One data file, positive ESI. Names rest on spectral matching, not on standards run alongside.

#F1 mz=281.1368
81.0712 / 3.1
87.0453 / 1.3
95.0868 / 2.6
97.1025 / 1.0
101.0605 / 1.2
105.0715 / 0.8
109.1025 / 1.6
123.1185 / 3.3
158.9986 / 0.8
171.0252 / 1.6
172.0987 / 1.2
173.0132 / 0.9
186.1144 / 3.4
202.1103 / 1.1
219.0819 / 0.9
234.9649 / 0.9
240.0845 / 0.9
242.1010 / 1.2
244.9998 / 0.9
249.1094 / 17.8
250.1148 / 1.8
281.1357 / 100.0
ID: Unassigned. It comes off at 3.7 min.

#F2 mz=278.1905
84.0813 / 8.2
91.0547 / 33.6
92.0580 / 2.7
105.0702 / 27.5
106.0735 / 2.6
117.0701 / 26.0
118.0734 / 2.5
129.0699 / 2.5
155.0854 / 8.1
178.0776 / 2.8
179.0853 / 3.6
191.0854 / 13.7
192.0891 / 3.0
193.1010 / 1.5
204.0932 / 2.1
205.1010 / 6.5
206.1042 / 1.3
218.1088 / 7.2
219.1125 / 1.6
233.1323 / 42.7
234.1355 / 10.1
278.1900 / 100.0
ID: C20H23N, seen as [M+H]+. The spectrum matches Amitriptyline, CN(C)CCC=C1c2ccccc2CCc2ccccc21 (MSI level 2). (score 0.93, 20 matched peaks). It comes off at 3.8 min.
Assigned peaks: 84.0813: C5H10N+ loss of C15H14 | 91.0547: C7H7+ benzyl/tropylium | 105.0702: C8H9+ loss of C12H15N | 117.0701: C9H9+ loss of C11H15N | 129.0699: C10H9+ loss of C10H15N | 155.0854: C12H11+ loss of C8H13N | 179.0853: C14H11+ loss of C6H13N | 191.0854: C15H11+ loss of C5H13N | 193.1010: C15H13+ loss of C5H11N | 205.1010: C16H13+ loss of C4H11N | 218.1088: C17H14+• | 233.1323: C18H17+ loss of C2H7N | 278.1900: C20H24N+ precursor

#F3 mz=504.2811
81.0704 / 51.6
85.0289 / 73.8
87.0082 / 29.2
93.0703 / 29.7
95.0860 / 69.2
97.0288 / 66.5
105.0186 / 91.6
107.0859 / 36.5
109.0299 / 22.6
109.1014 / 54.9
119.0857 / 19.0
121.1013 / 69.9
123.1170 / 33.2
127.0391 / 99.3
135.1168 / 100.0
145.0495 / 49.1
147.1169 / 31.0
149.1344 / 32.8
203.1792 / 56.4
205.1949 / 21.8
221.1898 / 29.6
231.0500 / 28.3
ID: C24H42NO10+; most likely C24H38O10 as [M+NH4]+. No structure assigned. It comes off at 3.8 min.
Assigned peaks: 81.0704: C6H9+ | 85.0289: C4H5O2+ | 87.0082: C3H3O3+ | 93.0703: C7H9+ | 95.0860: C7H11+ | 97.0288: C5H5O2+ | 105.0186: C3H5O4+ | 107.0859: C8H11+ | 109.1014: C8H13+ | 119.0857: C9H11+ | 121.1013: C9H13+ | 123.1170: C9H15+ | 127.0391: C6H7O3+ | 135.1168: C10H15+ | 145.0495: C6H9O4+ | 147.1169: C11H15+ | 203.1792: C15H23+ | 205.1949: C15H25+ | 221.1898: C15H25O+ | 231.0500: C9H11O7+

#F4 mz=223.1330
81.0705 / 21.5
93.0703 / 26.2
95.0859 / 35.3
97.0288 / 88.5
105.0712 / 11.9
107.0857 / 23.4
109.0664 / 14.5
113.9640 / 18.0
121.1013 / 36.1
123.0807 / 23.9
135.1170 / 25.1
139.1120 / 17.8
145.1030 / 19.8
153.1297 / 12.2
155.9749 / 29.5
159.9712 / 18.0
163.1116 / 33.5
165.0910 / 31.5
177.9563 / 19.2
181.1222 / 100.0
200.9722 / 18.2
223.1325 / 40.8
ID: The ion is C13H19O3+. It comes off at 3.9 min.
Assigned peaks: 81.0705: C6H9+ loss of C7H10O3 | 93.0703: C7H9+ loss of C6H10O3 | 95.0859: C7H11+ loss of C6H8O3 | 97.0288: C5H5O2+ loss of C8H14O | 107.0857: C8H11+ loss of C5H8O3 | 121.1013: C9H13+ loss of C4H6O3 | 123.0807: C8H11O+ loss of C5H8O2 | 135.1170: C10H15+ loss of C3H4O3 | 139.1120: C9H15O+ loss of C4H4O2 | 163.1116: C11H15O+ loss of C2H4O2 | 165.0910: C10H13O2+ loss of C3H6O | 181.1222: C11H17O2+ loss of C2H2O | 223.1325: C13H19O3+ precursor

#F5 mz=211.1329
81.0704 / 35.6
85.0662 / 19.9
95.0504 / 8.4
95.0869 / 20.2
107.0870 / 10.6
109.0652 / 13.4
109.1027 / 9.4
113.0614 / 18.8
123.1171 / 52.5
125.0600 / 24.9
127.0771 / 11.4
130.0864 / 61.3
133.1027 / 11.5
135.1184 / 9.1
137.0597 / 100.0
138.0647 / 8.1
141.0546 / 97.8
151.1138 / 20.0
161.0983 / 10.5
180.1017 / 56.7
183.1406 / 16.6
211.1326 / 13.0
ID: C12H19O3+; most likely C12H18O3 as [M+H]+. No structure assigned. It comes off at 3.9 min.
Assigned peaks: 81.0704: C6H9+ loss of C6H10O3 | 109.0652: C7H9O+ loss of C5H10O2 | 123.1171: C9H15+ loss of C3H4O3 | 125.0600: C7H9O2+ loss of C5H10O | 137.0597: C8H9O2+ loss of C4H10O | 141.0546: C7H9O3+ loss of C5H10 | 211.1326: C12H19O3+ precursor

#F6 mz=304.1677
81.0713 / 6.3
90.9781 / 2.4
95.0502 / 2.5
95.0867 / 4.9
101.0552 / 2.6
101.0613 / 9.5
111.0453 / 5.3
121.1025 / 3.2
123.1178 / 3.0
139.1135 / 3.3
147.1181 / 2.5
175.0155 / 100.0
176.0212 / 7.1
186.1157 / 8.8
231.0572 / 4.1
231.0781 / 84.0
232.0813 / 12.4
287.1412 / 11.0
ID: C14H27NO4P+; most likely C14H23O4P as [M+NH4]+. No structure assigned. It comes off at 4.0 min.
Candidates for C14H23O4P [M+NH4]+, with the chance of each: dibutyl phenyl phosphate, CCCCOP(=O)(OCCCC)Oc1ccccc1: 0.10 | (2,4-ditert-butylphenyl) dihydrogen phosphate, CC(C)(C)c1ccc(OP(=O)(O)O)c(C(C)(C)C)c1: 0.09 | (3,5-ditert-butylphenyl) dihydrogen phosphate, CC(C)(C)c1cc(OP(=O)(O)O)cc(C(C)(C)C)c1: 0.05 | something else: 0.76
Assigned peaks: 175.0155: C6H8O4P+ loss of C8H19N | 231.0781: C10H16O4P+ loss of C4H11N | 287.1412: C14H24O4P+ loss of NH3

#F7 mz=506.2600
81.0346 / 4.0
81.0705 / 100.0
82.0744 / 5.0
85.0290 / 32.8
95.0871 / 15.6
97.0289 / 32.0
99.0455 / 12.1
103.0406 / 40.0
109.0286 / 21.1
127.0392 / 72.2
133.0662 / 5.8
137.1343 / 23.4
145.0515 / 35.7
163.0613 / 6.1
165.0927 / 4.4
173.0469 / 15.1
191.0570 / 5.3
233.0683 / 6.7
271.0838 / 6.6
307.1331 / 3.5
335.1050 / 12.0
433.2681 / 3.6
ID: The ion is C23H40NO11+. It comes off at 4.1 min.
Assigned peaks: 81.0705: C6H9+ | 85.0290: C4H5O2+ | 97.0289: C5H5O2+ | 109.0286: C6H5O2+ | 127.0392: C6H7O3+ | 163.0613: C6H11O5+ | 173.0469: C10H7NO2+•

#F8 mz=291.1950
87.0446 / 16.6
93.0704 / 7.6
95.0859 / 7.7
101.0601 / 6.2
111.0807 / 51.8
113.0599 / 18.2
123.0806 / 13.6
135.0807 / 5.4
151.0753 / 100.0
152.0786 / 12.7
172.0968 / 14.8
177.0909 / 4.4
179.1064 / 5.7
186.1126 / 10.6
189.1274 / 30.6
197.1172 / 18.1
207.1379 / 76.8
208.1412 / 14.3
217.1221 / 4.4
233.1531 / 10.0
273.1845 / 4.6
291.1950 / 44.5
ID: The ion is C18H27O3+. Another ion of the same compound would help confirm this. It comes off at 4.1 min.
Assigned peaks: 87.0446: C4H7O2+ | 93.0704: C7H9+ loss of C11H18O3 | 95.0859: C7H11+ loss of C11H16O3 | 101.0601: C5H9O2+ loss of C13H18O | 111.0807: C7H11O+ loss of C11H16O2 | 113.0599: C6H9O2+ loss of C12H18O | 123.0806: C8H11O+ loss of C10H16O2 | 135.0807: C9H11O+ loss of C9H16O2 | 151.0753: C9H11O2+ loss of C9H16O | 177.0909: C11H13O2+ loss of C7H14O | 179.1064: C11H15O2+ loss of C7H12O | 189.1274: C13H17O+ loss of C5H10O2 | 197.1172: C11H17O3+ loss of C7H10 | 207.1379: C13H19O2+ loss of C5H8O | 217.1221: C14H17O2+ loss of C4H10O | 233.1531: C15H21O2+ loss of C3H6O | 273.1845: C18H25O2+ loss of H2O | 291.1950: C18H27O3+ precursor

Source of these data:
Sample origin: Zea mays
Acquired on: Q-Exactive
Health: infected
Method: Q-Exactive LC-MS/MS
Data set: 3D-Maize I
